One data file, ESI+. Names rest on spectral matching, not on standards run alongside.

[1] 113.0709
strong (>30%): 58.066 [C3H8N+ loss of C2HNO] 69.045 [C3H5N2+ loss of C2H4O] 113.071 [C5H9N2O+ precursor]
medium (5-30%): 72.081 83.061 [C4H7N2+ loss of CH2O] 85.076 [C4H9N2+ loss of CO]
weak (<5%): 57.045 95.061 [C5H7N2+ loss of H2O]
Best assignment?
The ion is C5H9N2O+. Retention 705 s.

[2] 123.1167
strong (>30%): 81.070 [C6H9+ loss of C3H6] 123.117 [C9H15+ precursor]
medium (5-30%): 67.055 [C5H7+ loss of C4H8] 72.937 79.018 79.054 [C6H7+ loss of C3H8] 90.948 95.085 [C7H11+ loss of C2H4]
weak (<5%): 55.055 55.935 56.965 70.013 83.061 88.023 95.049 99.948
What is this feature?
The ion is C9H15+. Retention 508 s.

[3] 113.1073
strong (>30%): 58.066 [C3H8N+ loss of C3H5N] 69.045 [C3H5N2+ loss of C3H8] 113.107 [C6H13N2+ precursor]
medium (5-30%): 72.081 [C4H10N+ loss of C2H3N] 83.061 [C4H7N2+ loss of C2H6] 85.076 [C4H9N2+ loss of C2H4]
weak (<5%): 52.973 57.045 95.060
Best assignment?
Ion C6H13N2+, likely [M+H]+ of C6H12N2; structure open. Retention 704 s.
Possible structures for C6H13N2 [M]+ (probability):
  cyanomethyl-ethyl-dimethylazanium, CC[N+](C)(C)CC#N: 0.15
  something else: 0.85

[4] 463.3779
strong (>30%): 139.075 [C8H11O2+] 177.091 [C11H13O2+] 445.367 [C29H49O3+ loss of H2O]
medium (5-30%): 55.055 [C4H7+] 57.070 [C4H9+] 69.070 [C5H9+] 71.086 [C5H11+] 81.070 [C6H9+] 83.086 [C6H11+] 85.101 [C6H13+] 95.085 [C7H11+] 97.101 [C7H13+] 111.117 [C8H15+] 125.059 [C7H9O2+] 137.060 [C8H9O2+] 151.075 [C9H11O2+] 165.054 [C9H9O3+] 165.091 [C10H13O2+] 167.070 [C9H11O3+] 179.070 [C10H11O3+] 181.085 [C10H13O3+] 193.086 [C11H13O3+] 327.227 399.361 403.357 [C27H47O2+ loss of C2H4O2] 417.372 [C28H49O2+ loss of CH2O2] 427.356 [C29H47O2+ loss of 2 H2O] 463.381 [C29H51O4+ precursor]
Identity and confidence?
The ion is C29H51O4+. Retention 510 s.

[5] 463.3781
strong (>30%): 57.070 [C4H9+] 71.086 [C5H11+] 127.075 [C7H11O2+] 139.075 [C8H11O2+] 445.367 [C29H49O3+ loss of H2O] 463.378 [C29H51O4+ precursor]
medium (5-30%): 55.055 [C4H7+] 69.070 [C5H9+] 81.070 [C6H9+] 83.086 [C6H11+] 85.101 [C6H13+] 95.085 [C7H11+] 97.101 [C7H13+] 109.065 [C7H9O+] 109.101 [C8H13+] 111.117 [C8H15+] 123.080 [C8H11O+] 123.117 [C9H15+] 125.060 [C7H9O2+] 137.060 [C8H9O2+] 151.075 [C9H11O2+] 167.070 [C9H11O3+] 177.091 [C11H13O2+] 301.288 [C22H37+ loss of C7H14O4] 319.299 [C22H39O+ loss of C7H12O3] 347.331 [C24H43O+ loss of C5H8O3] 417.372 [C28H49O2+ loss of CH2O2]
weak (<5%): 165.091 [C10H13O2+]
Annotation?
The ion is C29H51O4+. Retention 553 s.

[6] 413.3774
strong (>30%): 159.117 [C12H15+] 395.368 [C29H47+ loss of H2O] 413.378 [C29H49O+ precursor]
medium (5-30%): 69.070 [C5H9+] 71.086 [C5H11+] 81.070 [C6H9+] 83.086 [C6H11+] 85.101 [C6H13+] 95.085 [C7H11+] 107.086 [C8H11+] 109.101 [C8H13+] 119.085 [C9H11+] 121.101 123.117 [C9H15+] 133.101 [C10H13+] 135.117 137.133 [C10H17+] 147.117 [C11H15+] 149.133 [C11H17+] 161.132 [C12H17+] 173.133 [C13H17+] 187.148 [C14H19+] 191.180 [C14H23+] 199.149 201.163 [C15H21+] 213.163 [C16H21+] 255.210 [C19H27+ loss of C10H22O] 273.223
Which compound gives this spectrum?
The ion is C29H49O+. Class: Steroids and steroid derivatives. Retention 517 s.

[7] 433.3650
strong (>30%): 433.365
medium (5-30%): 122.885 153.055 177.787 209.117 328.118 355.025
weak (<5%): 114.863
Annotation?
Unassigned. Retention 509 s.

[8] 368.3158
strong (>30%): 368.316 [C22H42NO3+ precursor]
medium (5-30%): 60.045 [C2H6NO+] 67.055 [C5H7+] 69.070 [C5H9+] 81.070 [C6H9+] 83.086 [C6H11+] 95.086 [C7H11+] 97.101 [C7H13+] 109.101 [C8H13+] 123.116 [C9H15+] 142.159 [C9H20N+] 154.122 [C9H16NO+] 245.226 263.237 [C18H31O+ loss of C4H11NO2] 280.263 [C18H34NO+ loss of C4H8O2] 326.305 [C20H40NO2+ loss of C2H2O]
weak (<5%): 55.055 [C4H7+] 57.070 [C4H9+] 71.086 [C5H11+] 93.070 [C7H9+] 107.086 [C8H11+] 111.117 [C8H15+] 121.101 133.101 [C10H13+] 147.117 [C11H15+] 149.132 [C11H17+] 161.133 [C12H17+] 322.274 [C20H36NO2+ loss of C2H6O]
Which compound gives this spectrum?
Ion formula probably C22H42NO3+. Retention 516 s.

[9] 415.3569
strong (>30%): 119.085 [C9H11+] 151.075 [C9H11O2+]
medium (5-30%): 69.070 [C5H9+] 81.070 [C6H9+] 95.085 [C7H11+] 109.101 [C8H13+] 177.091 [C11H13O2+] 191.106 [C12H15O2+] 415.362
weak (<5%): 57.070 [C4H9+] 71.086 83.086 [C6H11+] 120.089 194.045 205.122 [C13H17O2+] 337.348
Best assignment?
The ion is C28H47O2+. Retention 513 s.

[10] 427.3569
strong (>30%): 69.070 [C5H9+] 83.086 [C6H11+] 427.357 [C29H47O2+ precursor]
medium (5-30%): 55.055 [C4H7+] 57.070 [C4H9+] 71.086 [C5H11+] 77.891 81.070 [C6H9+] 91.870 97.101 [C7H13+] 135.116 156.103 165.091 [C10H13O2+] 407.709 409.346 [C29H45O+ loss of H2O]
Identity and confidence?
The ion is C29H47O2+. Class: Steroids and steroid derivatives. Retention 551 s.

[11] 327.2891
strong (>30%): 57.070 [C4H9+] 67.055 [C5H7+] 69.070 [C5H9+] 71.086 [C5H11+] 81.070 [C6H9+] 83.086 [C6H11+] 95.086 [C7H11+] 97.101 [C7H13+] 107.085 [C8H11+] 109.101 [C8H13+] 111.117 [C8H15+] 123.117 [C9H15+] 133.101 [C10H13+ loss of C10H26O3] 141.127 [C9H17O+ loss of C11H22O2] 245.226 [C18H29+ loss of C2H10O3] 263.236 [C18H31O+ loss of C2H8O2] 299.258 [C18H35O3+ loss of C2H4]
medium (5-30%): 55.055 [C4H7+] 79.054 [C6H7+] 119.085 [C9H11+] 121.101 125.132 [C9H17+] 147.117 [C11H15+ loss of C9H24O3] 149.133 [C11H17+ loss of C9H22O3] 161.132 [C12H17+ loss of C8H22O3] 179.143 [C12H19O+ loss of C8H20O2] 253.252 [C17H33O+ loss of C3H6O2] 281.247 [C18H33O2+ loss of C2H6O]
Which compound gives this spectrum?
The ion is C20H39O3+. Retention 509 s.

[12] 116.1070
strong (>30%): 74.097 [C4H12N+ loss of C2H2O] 116.107 [C6H14NO+ precursor]
medium (5-30%): 74.060 [C3H8NO+ loss of C3H6]
weak (<5%): 70.065
Which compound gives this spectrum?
The ion is C6H14NO+. Retention 565 s.

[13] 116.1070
strong (>30%): 74.097 [C4H12N+ loss of C2H2O] 116.107 [C6H14NO+ precursor]
medium (5-30%): 74.060 [C3H8NO+ loss of C3H6]
weak (<5%): 76.963 105.846 110.101
Which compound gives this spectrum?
The ion is C6H14NO+. Class: Carboxylic acids and derivatives. Retention 620 s.

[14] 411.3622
strong (>30%): 411.363 [C29H47O+ precursor]
medium (5-30%): 57.070 [C4H9+] 69.070 [C5H9+] 71.086 [C5H11+] 81.070 [C6H9+] 83.086 [C6H11+] 95.085 [C7H11+] 97.101 [C7H13+] 105.070 [C8H9+] 107.086 [C8H11+] 109.101 [C8H13+] 121.101 123.117 [C9H15+] 133.101 [C10H13+] 135.117 145.100 147.116 [C11H15+] 151.148 [C11H19+] 157.101 [C12H13+] 159.116 [C12H15+] 163.111 [C11H15O+] 171.117 [C13H15+] 173.132 [C13H17+] 175.147 [C13H19+] 177.127 [C12H17O+] 303.269 363.334 393.350
Annotation?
The ion is C29H47O+. Class: Steroids and steroid derivatives. Retention 535 s.

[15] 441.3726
strong (>30%): 85.065 [C5H9O+] 95.086 [C7H11+] 109.101 [C8H13+] 111.080 [C7H11O+]
medium (5-30%): 67.055 [C5H7+] 69.070 [C5H9+] 81.070 [C6H9+] 83.086 [C6H11+] 107.085 [C8H11+] 119.085 [C9H11+] 121.101 123.117 [C9H15+] 125.096 [C8H13O+] 133.101 [C10H13+] 135.117 137.132 [C10H17+] 145.100 [C11H13+] 147.117 [C11H15+] 149.133 [C11H17+] 155.010 159.118 161.133 [C12H17+] 163.148 [C12H19+] 189.163 [C14H21+] 203.180 [C15H23+] 213.160 368.183 441.370 [C30H49O2+ precursor]
What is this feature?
The ion is C30H49O2+. Class: Prenol lipids. Retention 513 s.

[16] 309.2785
strong (>30%): 67.055 69.070 81.070 [C6H9+] 83.086 [C6H11+] 95.085 [C7H11+] 97.101 [C7H13+] 107.085 [C8H11+] 109.101 [C8H13+] 121.101 123.116 [C9H15+ loss of C11H22O2] 133.101 [C10H13+ loss of C10H24O2] 245.226 [C18H29+ loss of C2H8O2] 263.238 [C18H31O+ loss of C2H6O]
medium (5-30%): 55.055 57.070 71.086 79.054 [C6H7+] 93.070 [C7H9+] 105.070 [C8H9+] 111.117 [C8H15+ loss of C12H22O2] 119.085 [C9H11+ loss of C11H26O2] 135.116 147.117 [C11H15+ loss of C9H22O2] 149.133 [C11H17+ loss of C9H20O2] 161.132 [C12H17+ loss of C8H20O2] 163.148 [C12H19+ loss of C8H18O2] 175.148 189.164
Which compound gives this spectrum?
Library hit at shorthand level: FA 18:2 ethyl ester | C20H36O2 | [M+H]+. Retention 516 s.

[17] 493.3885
strong (>30%): 57.070 [C4H9+] 69.070 [C5H9+] 71.086 [C5H11+] 81.070 [C6H9+] 83.086 [C6H11+] 93.070 [C7H9+] 95.086 [C7H11+] 97.101 [C7H13+] 109.101 [C8H13+] 121.101 135.117 149.132 [C11H17+] 163.148 [C12H19+] 289.289 [C21H37+] 307.299 [C21H39O+ loss of C9H14O4] 317.284 [C22H37O+ loss of C8H16O4] 349.309 [C23H41O2+ loss of C7H12O3]
medium (5-30%): 85.101 [C6H13+] 107.086 [C8H11+] 111.117 [C8H15+] 123.117 [C9H15+] 125.132 [C9H17+] 127.075 [C7H11O2+] 143.070 [C7H11O3+] 153.091 [C9H13O2+] 177.164 [C13H21+] 191.180 [C14H23+] 299.273 [C22H35+ loss of C8H18O5]
Annotation?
Ion formula probably C30H53O5+. Retention 529 s.

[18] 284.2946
strong (>30%): 284.295 [C18H38NO+ precursor]
medium (5-30%): 55.055 [C4H7+] 57.070 [C4H9+] 69.070 [C5H9+] 70.065 [C4H8N+] 83.086 [C6H11+] 84.081 [C5H10N+] 97.101 [C7H13+ loss of C11H25NO] 266.284 [C18H36N+ loss of H2O]
weak (<5%): 56.050 [C3H6N+] 67.055 [C5H7+] 81.070 [C6H9+] 85.101 [C6H13+ loss of C12H25NO] 95.085 [C7H11+ loss of C11H27NO] 98.096 [C6H12N+ loss of C12H26O] 111.117 [C8H15+ loss of C10H23NO] 125.132 [C9H17+ loss of C9H21NO] 212.861
Which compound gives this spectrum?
Ion C18H38NO+, likely [M+H]+ of C18H37NO; structure open. Retention 547 s.
Possible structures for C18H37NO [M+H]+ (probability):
  N-octadecylidenehydroxylamine, CCCCCCCCCCCCCCCCCC=NO: 0.18
  something else: 0.82

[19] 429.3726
strong (>30%): 165.091 [C10H13O2+]
medium (5-30%): 57.070 [C4H9+] 71.086 [C5H11+] 85.101 [C6H13+] 149.096 [C10H13O+] 163.112 [C11H15O+] 175.111 [C12H15O+] 177.091 [C11H13O2+] 191.106 [C12H15O2+] 205.122 [C13H17O2+] 219.138 [C14H19O2+] 429.372 [C29H49O2+ precursor]
weak (<5%): 69.070 81.070 [C6H9+] 83.085 [C6H11+] 95.085 [C7H11+] 97.101 109.101 137.096 159.116 164.988 173.133 187.111 197.976 201.127 233.154 289.216 317.758
Identity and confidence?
The ion is C29H49O2+. Retention 582 s.

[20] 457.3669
strong (>30%): 69.070 [C5H9+] 95.085 [C7H11+] 421.347 [C30H45O+ loss of 2 H2O] 439.356 [C30H47O2+ loss of H2O] 457.370 [C30H49O3+ precursor]
medium (5-30%): 55.055 [C4H7+] 81.070 [C6H9+] 83.086 [C6H11+] 85.065 [C5H9O+] 93.070 [C7H9+] 97.101 [C7H13+] 105.070 [C8H9+] 107.086 [C8H11+] 109.101 [C8H13+] 111.080 [C7H11O+] 119.085 [C9H11+] 121.101 133.101 [C10H13+] 135.080 [C9H11O+] 135.117 145.101 [C11H13+] 147.117 [C11H15+] 157.101 [C12H13+] 199.148 [C15H19+] 311.273 [C23H35+ loss of C7H14O3] 345.282 357.312 397.345 [C28H45O+ loss of C2H4O2]
Best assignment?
The ion is C30H49O3+. Retention 541 s.

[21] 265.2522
strong (>30%): 69.070 [C5H9+ loss of C13H24O] 81.070 [C6H9+ loss of C12H24O] 83.086 [C6H11+ loss of C12H22O] 95.085 [C7H11+ loss of C11H22O] 97.101 [C7H13+ loss of C11H20O] 121.101 135.117 247.242 [C18H31+ loss of H2O] 265.252 [C18H33O+ precursor]
medium (5-30%): 55.055 [C4H7+] 57.070 [C4H9+] 67.055 [C5H7+ loss of C13H26O] 71.049 [C4H7O+ loss of C14H26] 71.086 [C5H11+ loss of C13H22O] 85.101 [C6H13+ loss of C12H20O] 93.070 [C7H9+ loss of C11H24O] 97.065 [C6H9O+ loss of C12H24] 107.085 [C8H11+ loss of C10H22O] 109.101 [C8H13+ loss of C10H20O] 111.117 [C8H15+ loss of C10H18O] 123.117 [C9H15+ loss of C9H18O] 137.132 [C10H17+ loss of C8H16O] 149.133 [C11H17+ loss of C7H16O] 163.147 [C12H19+ loss of C6H14O] 164.188 177.164 [C13H21+ loss of C5H12O] 191.179 [C14H23+ loss of C4H10O] 206.240
What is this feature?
C18H34O2, seen as [M+H-H2O]+: FA 18:1. Belongs to fatty acid. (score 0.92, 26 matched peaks). Retention 557 s.

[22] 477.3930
strong (>30%): 57.070 [C4H9+] 71.086 [C5H11+] 127.075 [C7H11O2+] 139.075 [C8H11O2+] 445.367 [C29H49O3+ loss of CH4O]
medium (5-30%): 69.070 [C5H9+] 81.070 [C6H9+] 83.086 [C6H11+] 85.101 [C6H13+] 95.085 [C7H11+] 97.101 [C7H13+] 105.070 [C8H9+] 107.085 [C8H11+] 109.065 [C7H9O+] 109.101 [C8H13+] 111.117 [C8H15+] 123.080 [C8H11O+] 125.060 [C7H9O2+] 137.060 [C8H9O2+] 151.075 [C9H11O2+] 177.091 [C11H13O2+] 249.148 [C15H21O3+] 301.288 [C22H37+ loss of C8H16O4] 319.299 [C22H39O+ loss of C8H14O3] 347.330 [C24H43O+ loss of C6H10O3] 417.373 [C28H49O2+ loss of C2H4O2] 427.356 [C29H47O2+ loss of CH6O2] 477.395 [C30H53O4+ precursor]
Which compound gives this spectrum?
The ion is C30H53O4+. Retention 539 s.

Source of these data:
Source given for the study: environmental samples
Instrument: Q Exactive
Method: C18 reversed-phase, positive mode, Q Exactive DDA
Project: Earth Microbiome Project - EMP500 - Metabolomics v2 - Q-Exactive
